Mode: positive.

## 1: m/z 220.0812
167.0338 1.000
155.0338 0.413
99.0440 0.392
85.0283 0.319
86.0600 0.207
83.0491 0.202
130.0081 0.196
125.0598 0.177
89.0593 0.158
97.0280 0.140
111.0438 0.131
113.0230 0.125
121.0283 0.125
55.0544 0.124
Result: Ion formula C8H14NO6+; adduct and structure open. (p = 1.00). Elutes at 1.7 min.
Peak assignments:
  55.0544 C4H7+ (C4H7NO6 lost)
  83.0491 C5H7O+ (C3H7NO5 lost)
  85.0283 C4H5O2+ (C4H9NO4 lost)
  89.0593 C4H9O2+ (C4H5NO4 lost)
  97.0280 C5H5O2+ (C3H9NO4 lost)
  99.0440 C5H7O2+ (C3H7NO4 lost)
  111.0438 C6H7O2+ (C2H7NO4 lost)
  113.0230 C5H5O3+ (C3H9NO3 lost)
  121.0283 C7H5O2+ (CH9NO4 lost)
  125.0598 C7H9O2+ (CH5NO4 lost)
  155.0338 C7H7O4+ (CH7NO2 lost)
  167.0338 C8H7O4+ (2 H2O + NH3 lost)

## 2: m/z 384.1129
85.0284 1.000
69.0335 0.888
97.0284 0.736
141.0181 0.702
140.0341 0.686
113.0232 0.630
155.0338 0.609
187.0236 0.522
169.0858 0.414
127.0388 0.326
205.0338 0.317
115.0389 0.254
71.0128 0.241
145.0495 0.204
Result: Best ion formula, uncertain: C13H22NO12+. (p = 0.78). Elutes at 1.7 min.
Peak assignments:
  69.0335 C4H5O+
  71.0128 C3H3O2+
  85.0284 C4H5O2+
  97.0284 C5H5O2+
  113.0232 C5H5O3+
  115.0389 C5H7O3+
  127.0388 C6H7O3+
  141.0181 C6H5O4+
  145.0495 C6H9O4+
  155.0338 C7H7O4+
  169.0858 C9H13O3+
  187.0236 C7H7O6+ (C6H15NO6 lost)
  205.0338 C7H9O7+ (C6H13NO5 lost)

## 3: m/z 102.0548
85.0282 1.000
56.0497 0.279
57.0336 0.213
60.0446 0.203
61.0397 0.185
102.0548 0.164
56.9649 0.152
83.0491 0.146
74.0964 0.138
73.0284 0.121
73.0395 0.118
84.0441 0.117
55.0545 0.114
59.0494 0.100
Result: Ion formula C4H8NO2+; adduct and structure open. (p = 0.99). Elutes at 1.8 min.
Peak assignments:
  56.0497 C3H6N+ (CH2O2 lost)
  57.0336 C3H5O+ (CH3NO lost)
  59.0494 C3H7O+ (HNCO lost)
  60.0446 C2H6NO+ (C2H2O lost)
  73.0284 C3H5O2+ (CH3N lost)
  84.0441 C4H6NO+ (H2O lost)
  85.0282 C4H5O2+ (NH3 lost)
  102.0548 precursor

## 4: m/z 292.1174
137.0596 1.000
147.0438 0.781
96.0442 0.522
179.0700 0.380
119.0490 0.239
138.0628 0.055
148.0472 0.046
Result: Best ion formula, uncertain: C15H18NO5+. (p = 0.57). Elutes at 1.7 min.
Peak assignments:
  96.0442 C5H6NO+ (C10H12O4 lost)
  119.0490 C8H7O+ (C7H11NO4 lost)
  137.0596 C8H9O2+ (C7H9NO3 lost)
  147.0438 C9H7O2+ (C6H11NO3 lost)
  179.0700 C10H11O3+ (C5H7NO2 lost)

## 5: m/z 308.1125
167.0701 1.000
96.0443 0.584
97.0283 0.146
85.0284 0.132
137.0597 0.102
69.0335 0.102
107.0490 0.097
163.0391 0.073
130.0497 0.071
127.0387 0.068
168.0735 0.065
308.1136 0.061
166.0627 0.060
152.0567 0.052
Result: Ion formula C15H18NO6+; adduct and structure open. (p = 0.90). Elutes at 1.8 min.
Peak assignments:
  69.0335 C4H5O+
  85.0284 C4H5O2+
  96.0443 C5H6NO+
  97.0283 C5H5O2+
  107.0490 C7H7O+
  127.0387 C6H7O3+ (C9H11NO3 lost)
  130.0497 C5H8NO3+ (C10H10O3 lost)
  137.0597 C8H9O2+ (C7H9NO4 lost)
  163.0391 C9H7O3+ (C6H11NO3 lost)
  167.0701 C9H11O3+ (C6H7NO3 lost)
  308.1136 precursor

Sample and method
Organisms in the study include: Bacteria, Fungi
Instrument: Q Exactive Plus
Study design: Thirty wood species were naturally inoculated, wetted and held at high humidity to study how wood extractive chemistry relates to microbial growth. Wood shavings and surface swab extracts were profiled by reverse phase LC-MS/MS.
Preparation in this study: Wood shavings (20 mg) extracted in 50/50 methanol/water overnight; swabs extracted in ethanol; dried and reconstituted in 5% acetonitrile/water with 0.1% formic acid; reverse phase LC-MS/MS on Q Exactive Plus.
Method: reverse phase LC-MS/MS, Q Exactive Plus
Material: wood shavings extract
Study: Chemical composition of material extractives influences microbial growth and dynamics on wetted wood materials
